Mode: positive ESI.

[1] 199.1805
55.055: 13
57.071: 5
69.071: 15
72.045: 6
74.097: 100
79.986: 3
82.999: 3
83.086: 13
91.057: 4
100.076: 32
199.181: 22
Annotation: Ion C11H23N2O+, likely [M+H]+ of C11H22N2O; structure open. Likely class: Organic carbonic acids and derivatives. (p = 0.96). Observed at 15.4 min.
Peak formulas, by exact mass: 199.181 = precursor; 100.076 = C5H10NO+ (loss of C6H13N); 83.086 = C6H11+; 74.097 = C4H12N+; 72.045 = C3H6NO+; 69.071 = C5H9+; 57.071 = C4H9+; 55.055 = C4H7+
Structure candidates for C11H22N2O [M+H]+, most likely first: 3-cyclohexyl-1,1-diethylurea, CCN(CC)C(=O)NC1CCCCC1, p=0.20; other, p=0.80

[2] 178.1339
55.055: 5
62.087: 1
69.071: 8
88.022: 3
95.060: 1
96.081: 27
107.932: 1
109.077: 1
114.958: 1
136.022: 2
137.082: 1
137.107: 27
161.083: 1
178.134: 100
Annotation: The ion is C10H16N3+. (p = 0.99). Observed at 15.4 min.
Peak formulas, by exact mass: 178.134 = precursor; 137.107 = C8H13N2+ (loss of C2H3N); 96.081 = C6H10N+ (loss of C4H6N2); 95.060 = C5H7N2+ (loss of C5H9N); 69.071 = C5H9+; 55.055 = C4H7+

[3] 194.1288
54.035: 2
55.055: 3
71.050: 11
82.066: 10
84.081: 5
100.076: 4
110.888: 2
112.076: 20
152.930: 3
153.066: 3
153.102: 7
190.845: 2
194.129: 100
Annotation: The ion is C10H16N3O+. (p = 0.99). Observed at 15.3 min.
Peak formulas, by exact mass: 194.129 = precursor; 153.102 = C8H13N2O+ (loss of C2H3N); 112.076 = C6H10NO+ (loss of C4H6N2); 100.076 = C5H10NO+ (loss of C5H6N2); 84.081 = C5H10N+; 82.066 = C5H8N+; 71.050 = C4H7O+; 55.055 = C4H7+; 54.035 = C3H4N+

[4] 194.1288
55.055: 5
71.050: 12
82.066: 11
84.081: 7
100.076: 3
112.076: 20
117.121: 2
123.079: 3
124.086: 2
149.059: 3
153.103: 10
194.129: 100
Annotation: The ion is C10H16N3O+. (p = 0.99). Observed at 15.4 min.
Peak formulas, by exact mass: 194.129 = precursor; 153.103 = C8H13N2O+ (loss of C2H3N); 124.086 = C6H10N3+ (loss of C4H6O); 123.079 = C6H9N3+•; 112.076 = C6H10NO+ (loss of C4H6N2); 100.076 = C5H10NO+ (loss of C5H6N2); 84.081 = C5H10N+; 82.066 = C5H8N+; 71.050 = C4H7O+; 55.055 = C4H7+

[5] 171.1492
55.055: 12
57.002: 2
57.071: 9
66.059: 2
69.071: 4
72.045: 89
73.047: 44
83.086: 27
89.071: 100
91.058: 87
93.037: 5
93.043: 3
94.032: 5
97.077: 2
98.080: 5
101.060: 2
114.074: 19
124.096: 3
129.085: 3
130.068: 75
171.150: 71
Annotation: Ion C9H19N2O+, likely [M+H]+ of C9H18N2O; structure open. (p = 0.95). Observed at 15.4 min.
Peak formulas, by exact mass: 171.150 = precursor; 89.071 = C3H9N2O+ (loss of C6H10); 83.086 = C6H11+ (loss of C3H8N2O); 72.045 = C3H6NO+ (loss of C6H13N); 57.071 = C4H9+; 55.055 = C4H7+
Structure candidates for C9H18N2O [M+H]+, most likely first: 3-Cyclohexyl-1,1-dimethylurea, CN(C)C(=O)NC1CCCCC1, p=0.24; other, p=0.76

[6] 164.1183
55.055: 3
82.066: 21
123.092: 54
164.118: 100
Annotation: The ion is C9H14N3+. (p = 1.00). Observed at 15.4 min.
Peak formulas, by exact mass: 164.118 = precursor; 123.092 = C7H11N2+ (loss of C2H3N); 82.066 = C5H8N+ (loss of C4H6N2); 55.055 = C4H7+

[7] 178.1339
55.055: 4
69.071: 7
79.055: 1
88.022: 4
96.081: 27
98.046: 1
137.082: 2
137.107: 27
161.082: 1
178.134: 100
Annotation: The ion is C10H16N3+. (p = 0.99). Observed at 15.4 min.
Peak formulas, by exact mass: 178.134 = precursor; 137.107 = C8H13N2+ (loss of C2H3N); 96.081 = C6H10N+ (loss of C4H6N2); 79.055 = C6H7+ (loss of C4H9N3); 69.071 = C5H9+; 55.055 = C4H7+

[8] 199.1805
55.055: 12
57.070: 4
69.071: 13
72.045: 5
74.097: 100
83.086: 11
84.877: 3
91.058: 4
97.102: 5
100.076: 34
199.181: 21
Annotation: Ion C11H23N2O+, likely [M+H]+ of C11H22N2O; structure open. Likely class: Organic carbonic acids and derivatives. (p = 0.96). Observed at 15.3 min.
Peak formulas, by exact mass: 199.181 = precursor; 100.076 = C5H10NO+ (loss of C6H13N); 97.102 = C7H13+; 83.086 = C6H11+; 74.097 = C4H12N+; 72.045 = C3H6NO+; 69.071 = C5H9+; 57.070 = C4H9+; 55.055 = C4H7+
Structure candidates for C11H22N2O [M+H]+, most likely first: 3-cyclohexyl-1,1-diethylurea, CCN(CC)C(=O)NC1CCCCC1, p=0.20; other, p=0.80

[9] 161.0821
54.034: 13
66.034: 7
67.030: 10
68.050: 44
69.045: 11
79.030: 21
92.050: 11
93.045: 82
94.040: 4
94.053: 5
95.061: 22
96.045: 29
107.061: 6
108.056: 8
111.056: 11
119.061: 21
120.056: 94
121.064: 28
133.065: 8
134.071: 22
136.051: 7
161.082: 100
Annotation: The ion is C8H9N4+. (p = 1.00). Observed at 15.3 min.
Peak formulas, by exact mass: 161.082 = precursor; 134.071 = C7H8N3+ (loss of HCN); 121.064 = C6H7N3+•; 120.056 = C6H6N3+ (loss of C2H3N); 119.061 = C7H7N2+ (loss of CH2N2); 108.056 = C5H6N3+ (loss of C3H3N); 107.061 = C6H7N2+ (loss of C2H2N2); 95.061 = C5H7N2+ (loss of C3H2N2); 94.040 = C4H4N3+ (loss of C4H5N); 93.045 = C5H5N2+ (loss of C3H4N2); 92.050 = C6H6N+ (loss of C2H3N3); 79.030 = C4H3N2+ (loss of C4H6N2); 69.045 = C3H5N2+ (loss of C5H4N2); 68.050 = C4H6N+ (loss of C4H3N3); 67.030 = C3H3N2+ (loss of C5H6N2); 66.034 = C4H4N+ (loss of C4H5N3); 54.034 = C3H4N+

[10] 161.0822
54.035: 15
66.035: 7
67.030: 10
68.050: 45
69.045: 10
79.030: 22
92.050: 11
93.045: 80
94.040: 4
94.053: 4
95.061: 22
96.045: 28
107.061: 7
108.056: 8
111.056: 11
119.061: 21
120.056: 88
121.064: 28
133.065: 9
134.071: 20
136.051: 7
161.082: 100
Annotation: The ion is C8H9N4+. (p = 1.00). Observed at 15.4 min.
Peak formulas, by exact mass: 161.082 = precursor; 134.071 = C7H8N3+ (loss of HCN); 121.064 = C6H7N3+•; 120.056 = C6H6N3+ (loss of C2H3N); 119.061 = C7H7N2+ (loss of CH2N2); 108.056 = C5H6N3+ (loss of C3H3N); 107.061 = C6H7N2+ (loss of C2H2N2); 95.061 = C5H7N2+ (loss of C3H2N2); 94.040 = C4H4N3+ (loss of C4H5N); 93.045 = C5H5N2+ (loss of C3H4N2); 92.050 = C6H6N+ (loss of C2H3N3); 79.030 = C4H3N2+ (loss of C4H6N2); 69.045 = C3H5N2+ (loss of C5H4N2); 68.050 = C4H6N+ (loss of C4H3N3); 67.030 = C3H3N2+ (loss of C5H6N2); 66.035 = C4H4N+ (loss of C4H5N3); 54.035 = C3H4N+

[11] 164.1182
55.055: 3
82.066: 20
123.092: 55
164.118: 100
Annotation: The ion is C9H14N3+. (p = 1.00). Observed at 15.3 min.
Peak formulas, by exact mass: 164.118 = precursor; 123.092 = C7H11N2+ (loss of C2H3N); 82.066 = C5H8N+ (loss of C4H6N2); 55.055 = C4H7+

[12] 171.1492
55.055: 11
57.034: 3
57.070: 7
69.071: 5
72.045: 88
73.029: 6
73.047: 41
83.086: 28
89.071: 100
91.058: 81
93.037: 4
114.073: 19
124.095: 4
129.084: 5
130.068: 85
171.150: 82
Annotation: Ion C9H19N2O+, likely [M+H]+ of C9H18N2O; structure open. (p = 0.95). Observed at 15.3 min.
Peak formulas, by exact mass: 171.150 = precursor; 89.071 = C3H9N2O+ (loss of C6H10); 83.086 = C6H11+ (loss of C3H8N2O); 72.045 = C3H6NO+ (loss of C6H13N); 69.071 = C5H9+; 57.070 = C4H9+; 55.055 = C4H7+
Structure candidates for C9H18N2O [M+H]+, most likely first: 3-Cyclohexyl-1,1-dimethylurea, CN(C)C(=O)NC1CCCCC1, p=0.24; other, p=0.76

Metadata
Acquired on: Q Exactive HF
Preparation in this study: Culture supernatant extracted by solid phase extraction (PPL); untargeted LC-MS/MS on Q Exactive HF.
Material: culture supernatant
Extract: solid phase extraction (PPL)
Project: Iron Oxidizing Bacteria Exo-Metabolomics
Repository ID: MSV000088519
